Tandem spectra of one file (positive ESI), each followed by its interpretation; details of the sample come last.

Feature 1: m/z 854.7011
> 15 %: 184.0379 [C11H6NO2+] / 184.0738 / 185.0760 / 188.8942 / 501.0068 / 851.6509 / 854.6910 [precursor] | ≤ 15 %: 218.9153 / 239.1515 / 256.9637 / 437.8866 / 451.7766 / 456.9207 / 466.4587 [C30H60NO2+] / 500.1396 / 515.3647 / 668.6086 [C41H83NO3P+] / 685.6895 / 712.8660 / 850.4620 / 851.5043 / 851.5452
Interpretation: Lipid: PC O-42:3 (C50H96NO7P, [M+H]+). Observed at 8.9 min.

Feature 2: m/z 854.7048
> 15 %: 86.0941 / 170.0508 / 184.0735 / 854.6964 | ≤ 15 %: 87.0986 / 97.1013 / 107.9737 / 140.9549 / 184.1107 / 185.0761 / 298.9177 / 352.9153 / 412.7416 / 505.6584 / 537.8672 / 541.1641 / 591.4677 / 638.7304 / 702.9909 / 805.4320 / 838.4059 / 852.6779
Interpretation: Unknown. Observed at 9.1 min.

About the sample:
Organism listed for the study: Homo sapiens
Instrument: maXis
Preparation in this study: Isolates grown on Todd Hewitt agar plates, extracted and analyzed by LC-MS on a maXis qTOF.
Medium: Todd Hewitt agar
Material: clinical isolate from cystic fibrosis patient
Title: CF Strains Todd Hewitt Agar
Tags: Cystic fibrosis, bacterial isolates
